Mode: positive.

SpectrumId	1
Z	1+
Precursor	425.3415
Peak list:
81.070|394(C6H9+) 95.086|979(C7H11+)
107.086|95(C8H11+) 109.101|208(C8H13+)
121.101|125(C9H13+) 133.101|200(C10H13+)
137.133|491(C10H17+) 253.196|112(C19H25+)
407.331|999(C29H43O+ (H2O lost)) 425.341|206(C29H45O2+ precursor)
END
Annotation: Ion formula C29H45O2+; adduct and structure open. Class: Steroids and steroid derivatives. tR 5.8 min.

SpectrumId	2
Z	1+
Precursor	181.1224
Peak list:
83.049|295(C5H7O+ (C6H10O lost)) 95.049|78(C6H7O+ (C5H10O lost))
97.065|123(C6H9O+ (C5H8O lost)) 116.972|222
125.060|873(C7H9O2+ (C4H8 lost)) 139.988|84
145.101|99(C11H13+ (2 H2O lost)) 163.112|999(C11H15O+ (H2O lost))
164.082|106 181.122|457(C11H17O2+ precursor)
END
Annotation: Ion formula C11H17O2+; adduct and structure open. tR 5.8 min.

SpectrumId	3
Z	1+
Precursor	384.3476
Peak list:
81.070|148(C6H9+) 83.086|229(C6H11+)
95.086|208(C7H11+) 97.101|294(C7H13+)
111.117|202(C8H15+) 121.101|152(C9H13+)
135.117|142(C10H15+) 303.304|209(C22H39+ (CH7NO3 lost))
321.315|283(C22H41O+ (CH5NO2 lost)) 338.341|999(C22H44NO+ (CH2O2 lost))
END
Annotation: Likely formula C23H45NO3 ([M+H]+, ion C23H46NO3+). tR 5.8 min.
Possible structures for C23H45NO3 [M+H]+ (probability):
  23-amino-23-oxotricosanoic acid, NC(=O)CCCCCCCCCCCCCCCCCCCCCC(=O)O, p=14%
  not listed, p=86%

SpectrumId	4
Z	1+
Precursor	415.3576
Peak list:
95.086|112(C7H11+) 105.070|98(C8H9+)
109.101|128(C8H13+) 133.101|125(C10H13+)
135.117|93(C10H15+) 157.101|167(C12H13+)
159.117|89(C12H15+) 379.336|176(C28H43+ (2 H2O lost))
397.347|999(C28H45O+ (H2O lost)) 415.358|186(C28H47O2+ precursor)
END
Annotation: Likely formula C28H46O2 ([M+H]+, ion C28H47O2+). tR 5.9 min.
Possible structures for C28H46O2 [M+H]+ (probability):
  CC(C)CCCC(C)C1CCC2C3C(C=O)C=C4CC(O)CCC4(C)C3CCC12C, p=6%
  4alpha-formyl-5alpha-cholest-7-en-3beta-ol, CC(C)CCCC(C)C1CCC2C3=CCC4C(C=O)C(O)CCC4(C)C3CCC21C, p=5%
  CC(C)CCCC(C)C1CCC2C3C(O)C=C4CC(=O)C(C)CC4(C)C3CCC12C, p=4%
  CC(C)CCCC(C)C1CCC2C3C(=O)C4CC45CC(O)CCC5(C)C3CCC12C, p=4%
  not listed, p=81%

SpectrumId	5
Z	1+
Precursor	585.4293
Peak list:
93.070|595(C7H9+) 105.070|717(C8H9+)
107.086|542(C8H11+) 119.086|999(C9H11+)
121.101|775(C9H13+) 133.101|707(C10H13+)
145.101|889(C11H13+) 147.117|542(C11H15+)
157.101|562(C12H13+) 159.117|443(C12H15+)
END
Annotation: Formula C40H56O3, ion [M+H]+. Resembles Antheraxanthin (CC(C=CC=C(C)C=CC1=C(C)CC(O)CC1(C)C)=CC=CC=C(C)C=CC=C(C)C=CC12OC1(C)CC(O)CC2(C)C) but not peak for peak; possibly an isomer. tR 6.0 min.

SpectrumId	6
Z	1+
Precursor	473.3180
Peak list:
83.086|39 159.116|40
219.952|38 249.068|277(C13H14O3P+)
305.130|408(C17H22O3P+) 361.193|999(C21H30O3P+)
410.349|88 417.258|300
473.322|52(C29H46O3P+ precursor)
END
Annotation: Likely formula C29H45O3P ([M+H]+, ion C29H46O3P+). Class: Benzene and substituted derivatives. tR 6.0 min.
Possible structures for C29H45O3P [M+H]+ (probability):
  CC(C)(C)c1ccc(OP(C)(=O)Oc2ccc(C(C)(C)C)cc2C(C)(C)C)c(C(C)(C)C)c1, p=25%
  bis(2,4-ditert-butylphenyl) methyl phosphite, COP(Oc1ccc(C(C)(C)C)cc1C(C)(C)C)Oc1ccc(C(C)(C)C)cc1C(C)(C)C, p=14%
  Cc1cc(C(C)(C)C)c(OP(O)Oc2ccc(C(C)(C)C)cc2C(C)(C)C)c(C(C)(C)C)c1, p=11%
  not listed, p=50%

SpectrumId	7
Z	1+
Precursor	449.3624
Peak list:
95.085|282(C7H11+) 97.101|172(C7H13+)
99.044|282(C5H7O2+) 109.101|197(C8H13+)
111.117|181(C8H15+) 125.060|305(C7H9O2+)
163.076|249(C10H11O2+) 403.357|999(C27H47O2+ (CH2O2 lost))
431.352|794(C28H47O3+ (H2O lost)) 449.364|648(C28H49O4+ precursor)
END
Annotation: Ion formula C28H49O4+; adduct and structure open. tR 6.0 min.

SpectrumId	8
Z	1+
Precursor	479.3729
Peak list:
85.101|342(C6H13+) 89.060|318
95.086|99(C7H11+) 121.101|89(C9H13+)
125.060|125(C7H9O2+) 151.076|268(C9H11O2+)
153.055|999(C8H9O3+) 165.091|236(C10H13O2+)
201.128|100(C14H17O+) 419.352|536(C27H47O3+ (C2H4O2 lost))
END
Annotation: Likely formula C29H50O5 ([M+H]+, ion C29H51O5+). tR 6.0 min.

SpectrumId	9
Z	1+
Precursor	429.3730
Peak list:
95.086|158(C7H11+) 105.070|89(C8H9+)
109.101|135(C8H13+) 121.101|87(C9H13+)
133.101|173(C10H13+) 135.117|86(C10H15+)
157.101|166(C12H13+) 393.352|266(C29H45+ (2 H2O lost))
411.362|999(C29H47O+ (H2O lost)) 429.372|181(C29H49O2+ precursor)
END
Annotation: Ion formula C29H49O2+; adduct and structure open. Class: Steroids and steroid derivatives. tR 6.0 min.

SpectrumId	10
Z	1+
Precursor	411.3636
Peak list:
81.070|158(C6H9+) 93.070|88(C7H9+)
95.086|262(C7H11+) 109.101|204(C8H13+)
119.085|151(C9H11+) 121.101|157(C9H13+)
133.101|170(C10H13+) 157.101|180(C12H13+)
393.353|245(C29H45+ (H2O lost)) 411.362|999(C29H47O+ precursor)
END
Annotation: Ion formula C29H47O+; adduct and structure open. Class: Steroids and steroid derivatives. Co-elutes with scan 9, which gives this ion as a fragment: possibly formed in the source. tR 6.0 min.

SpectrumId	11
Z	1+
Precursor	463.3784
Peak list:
85.102|183(C6H13+) 95.086|144(C7H11+)
127.075|678(C7H11O2+) 139.075|999(C8H11O2+)
177.091|214(C11H13O2+) 319.300|202(C22H39O+)
347.331|298(C24H43O+) 417.373|283(C28H49O2+ (CH2O2 lost))
445.368|706(C29H49O3+ (H2O lost)) 463.378|660(C29H51O4+ precursor)
END
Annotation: Ion formula C29H51O4+; adduct and structure open. tR 6.0 min.

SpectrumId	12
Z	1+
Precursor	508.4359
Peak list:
85.101|78(C6H13+) 109.065|56(C7H9O+)
127.076|319(C7H11O2+) 139.076|425(C8H11O2+)
177.092|112(C11H13O2+) 319.301|85(C22H39O+)
347.330|136(C24H43O+) 417.372|99(C28H49O2+ (C3H9NO2 lost))
445.368|424(C29H49O3+ (C2H9NO lost)) 463.379|999(C29H51O4+ (C2H7N lost))
END
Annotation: Best ion formula, uncertain: C31H58NO4+. tR 6.1 min.

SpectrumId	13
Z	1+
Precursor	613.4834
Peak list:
81.070|415(C6H9+) 93.070|257(C7H9+)
95.086|444(C7H11+) 109.101|311(C8H13+)
119.086|217(C9H11+) 133.101|251(C10H13+)
135.117|240(C10H15+) 147.117|241(C11H15+)
335.259|251(C21H35O3+) 613.483|999(C39H65O5+ precursor)
END
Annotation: Likely formula C39H64O5 ([M+H]+, ion C39H65O5+). Class: Glycerolipids. tR 6.1 min.

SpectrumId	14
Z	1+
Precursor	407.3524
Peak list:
81.070|198(C6H9+) 83.086|168(C6H11+)
95.086|237(C7H11+) 97.101|132(C7H13+)
99.044|821(C5H7O2+) 109.101|142(C8H13+)
125.060|999(C7H9O2+) 371.330|204(C26H43O+ (2 H2O lost))
389.342|920(C26H45O2+ (H2O lost)) 407.356|217(C26H47O3+ precursor)
END
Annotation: Ion formula C26H47O3+; adduct and structure open. tR 6.2 min.

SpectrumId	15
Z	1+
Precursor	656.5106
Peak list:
81.070|117(C6H9+) 111.044|107(C6H7O2+)
137.060|802(C8H9O2+) 203.180|166(C15H23+)
231.175|193(C16H23O+) 249.184|182
277.180|985(C17H25O3+) 295.190|302(C17H27O4+)
313.273|478(C19H37O3+) 589.447|999(C36H61O6+ (CH9NO2 lost))
END
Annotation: Likely formula C37H66O8 ([M+NH4]+, ion C37H70NO8+). tR 6.2 min.

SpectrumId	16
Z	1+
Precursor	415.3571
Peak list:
123.080|34 135.080|34
151.076|999(C9H11O2+) 165.091|53(C10H13O2+)
177.091|340(C11H13O2+) 191.107|223(C12H15O2+)
205.123|173(C13H17O2+) 415.355|91(C28H47O2+ precursor)
END
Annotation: Best ion formula, uncertain: C28H47O2+. tR 6.4 min.

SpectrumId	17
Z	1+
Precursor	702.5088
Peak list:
79.054|106(C6H7+) 81.070|155(C6H9+)
83.086|94(C6H11+) 93.070|106(C7H9+)
95.086|182(C7H11+) 107.085|77(C8H11+)
109.101|94(C8H13+) 121.101|90(C9H13+)
169.026|94(C4H10O5P+) 573.488|999(C37H65O4+)
END
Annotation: Ion formula C38H73NO8P+; adduct and structure open. Class: Glycerophospholipids. tR 6.5 min.

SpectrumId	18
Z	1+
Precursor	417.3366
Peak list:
83.086|61(C6H11+) 85.101|58(C6H13+)
137.060|99(C8H9O2+) 151.075|58(C9H11O2+)
153.055|999(C8H9O3+) 167.070|59(C9H11O3+)
179.070|99(C10H11O3+) 193.086|173(C11H13O3+)
207.102|73(C12H15O3+) 417.337|125(C27H45O3+ precursor)
END
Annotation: Ion formula C27H45O3+; adduct and structure open. tR 6.5 min.

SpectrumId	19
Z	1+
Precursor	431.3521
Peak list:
85.101|86(C6H13+) 151.076|241(C9H11O2+)
165.055|86(C9H9O3+) 165.091|113(C10H13O2+)
167.070|999(C9H11O3+) 189.091|73(C12H13O2+)
193.086|134(C11H13O3+) 203.107|77(C13H15O2+)
207.102|156(C12H15O3+) 431.352|405(C28H47O3+ precursor)
END
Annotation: Ion formula C28H47O3+; adduct and structure open. Class: Prenol lipids. tR 6.5 min.

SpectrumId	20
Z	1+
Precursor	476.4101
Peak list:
151.075|197(C9H11O2+) 165.055|76(C9H9O3+)
165.091|84(C10H13O2+) 167.070|999(C9H11O3+)
189.091|72(C12H13O2+) 193.086|113(C11H13O3+)
203.107|72(C13H15O2+) 207.102|163(C12H15O3+)
221.117|81(C13H17O3+) 431.352|962(C28H47O3+ (C2H7N lost))
END
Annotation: Level 4: C30H53NO3 | [M+H]+. tR 6.5 min.

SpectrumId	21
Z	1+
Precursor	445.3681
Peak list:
81.070|482(C6H9+) 83.086|616(C6H11+)
95.086|447(C7H11+) 97.102|453(C7H13+)
109.101|343(C8H13+) 111.117|298(C8H15+)
137.060|536(C8H9O2+) 139.075|999(C8H11O2+)
165.091|327(C10H13O2+) 417.371|394
END
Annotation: Ion formula C29H49O3+; adduct and structure open. tR 6.9 min.

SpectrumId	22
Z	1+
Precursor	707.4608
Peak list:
79.054|57(C6H7+) 81.070|147(C6H9+)
93.070|71(C7H9+) 95.086|79(C7H11+)
134.982|999(CH5NaO4P+) 151.064|40
352.773|40 573.485|53(C35H66NaO4+)
595.469|705 707.461|173(C38H69NaO8P+ precursor)
END
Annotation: Likely formula C38H69O8P ([M+Na]+, ion C38H69NaO8P+). tR 7.0 min.
Possible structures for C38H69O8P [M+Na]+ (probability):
  CCC=CCC=CCC=CCCCCCCCC(=O)OC(COC(=O)CCCCCCCCCCCCCCC)COP(=O)(O)OC, p=30%
  CCC=CCC=CCC=CCCCCCCCC(=O)OCC(COP(=O)(O)OC)OC(=O)CCCCCCCCCCCCCCC (in silico), p=4%
  CCCCC=CCC=CCCCCCCCC(=O)OC(COC(=O)CCCCCCCC=CCCCCCCC)COP(=O)(O)OC, p=3%
  not listed, p=63%

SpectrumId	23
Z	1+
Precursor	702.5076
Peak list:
79.055|86(C6H7+) 81.070|175(C6H9+)
83.086|57(C6H11+) 93.070|142(C7H9+)
95.086|176(C7H11+) 107.085|83(C8H11+)
109.101|94(C8H13+) 121.101|80(C9H13+)
169.026|66(C4H10O5P+) 573.488|999(C37H65O4+)
END
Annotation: Ion formula C38H73NO8P+; adduct and structure open. Class: Glycerophospholipids. tR 7.1 min.

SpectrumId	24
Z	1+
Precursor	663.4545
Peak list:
327.078|241 383.141|381(C22H24O4P+)
439.204|563(C26H32O4P+) 495.266|999(C30H40O4P+)
551.329|516(C34H48O4P+) 607.392|300(C38H56O4P+ (C4H8 lost))
663.456|53(C42H64O4P+ precursor)
END
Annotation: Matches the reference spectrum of Tris(2,4-di-tert-butylphenyl)phosphate. Formula C42H63O4P, ion [M+H]+, structure CC(C)(C)c1ccc(OP(=O)(Oc2ccc(C(C)(C)C)cc2C(C)(C)C)Oc2ccc(C(C)(C)C)cc2C(C)(C)C)c(C(C)(C)C)c1. Class: Organic acids and derivatives / Organic phosphoric acids and derivatives. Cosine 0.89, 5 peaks. tR 7.6 min.

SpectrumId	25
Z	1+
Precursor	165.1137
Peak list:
83.061|621(C4H7N2+ (C4H6N2 lost)) 107.061|93(C6H7N2+ (C2H6N2 lost))
122.071|23 123.092|40(C7H11N2+ (CH2N2 lost))
124.077|23 124.087|161(C6H10N3+ (C2H3N lost))
147.092|21 148.087|521(C8H10N3+ (NH3 lost))
165.114|999(C8H13N4+ precursor)
END
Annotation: Ion formula C8H13N4+; adduct and structure open. tR 7.7 min.

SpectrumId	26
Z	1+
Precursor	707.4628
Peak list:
79.055|32 81.070|105(C6H9+)
83.086|36 93.070|80(C7H9+)
95.086|121(C7H11+) 134.982|999(CH5NaO4P+)
451.223|40(C22H37NaO6P+) 573.488|198(C37H65O4+)
595.471|954 707.465|240(C38H69NaO8P+ precursor)
END
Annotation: Likely formula C38H69O8P ([M+Na]+, ion C38H69NaO8P+). Class: Glycerophospholipids. tR 7.7 min.
Possible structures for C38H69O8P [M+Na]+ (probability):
  CCC=CCC=CCC=CCCCCCCCC(=O)OC(COC(=O)CCCCCCCCCCCCCCC)COP(=O)(O)OC, p=30%
  CCC=CCC=CCC=CCCCCCCCC(=O)OCC(COP(=O)(O)OC)OC(=O)CCCCCCCCCCCCCCC (in silico), p=4%
  CCCCC=CCC=CCCCCCCCC(=O)OC(COC(=O)CCCCCCCC=CCCCCCCC)COP(=O)(O)OC, p=3%
  not listed, p=63%

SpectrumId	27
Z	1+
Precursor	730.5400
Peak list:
81.070|92(C6H9+) 86.097|103(C5H12N+)
93.070|72(C7H9+) 95.086|178(C7H11+)
121.101|68(C9H13+) 135.117|70(C10H15+)
169.027|75(C4H10O5P+) 184.073|999(C5H15NO4P+)
573.488|584(C37H65O4+) 601.518|218(C39H69O4+)
END
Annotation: Lipid: PC 32:2 (C40H76NO8P, [M+H]+). Only the total of carbons and double bonds is known. tR 7.7 min.

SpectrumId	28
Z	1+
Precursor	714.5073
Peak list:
79.054|100(C6H7+) 81.070|180(C6H9+)
83.086|72(C6H11+) 85.101|63(C6H13+)
93.070|136(C7H9+) 95.086|214(C7H11+)
107.085|59(C8H11+) 109.101|117(C8H13+)
121.101|94(C9H13+) 573.488|999(C37H65O4+)
END
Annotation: phosphatidylethanolamine; PE 34:3; C39H72NO8P; [M+H]+. Sum composition; the individual chains are not resolved. tR 7.7 min.

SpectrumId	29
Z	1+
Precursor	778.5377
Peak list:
86.097|176(C5H12N+) 125.000|60
146.982|124(C2H5NaO4P+) 184.073|999
595.470|75 719.464|43(C39H69NaO8P+ (C3H9N lost))
778.537|39(C42H78NNaO8P+ precursor)
END
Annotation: Ion formula C42H78NNaO8P+; adduct and structure open. tR 7.7 min.

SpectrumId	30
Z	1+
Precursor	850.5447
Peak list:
79.054|82(C6H7+) 81.070|118(C6H9+)
83.086|58(C6H11+) 93.070|116(C7H9+)
95.086|172(C7H11+) 109.101|78(C8H13+)
121.101|70(C9H13+) 135.117|57(C10H15+)
184.074|171 573.488|999(C37H65O4+)
END
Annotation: Level 3: PI 34:3 | C43H77O13P | [M+NH4]+. tR 7.7 min.

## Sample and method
Sample origin: Cucumis melo
Acquired on: Q Exactive
Study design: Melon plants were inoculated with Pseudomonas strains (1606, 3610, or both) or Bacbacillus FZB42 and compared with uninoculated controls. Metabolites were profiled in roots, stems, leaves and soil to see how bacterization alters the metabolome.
Sample metadata: material: leaf 4; treatment: Pseudomonas 1606
Title: bacterized plants
Accession: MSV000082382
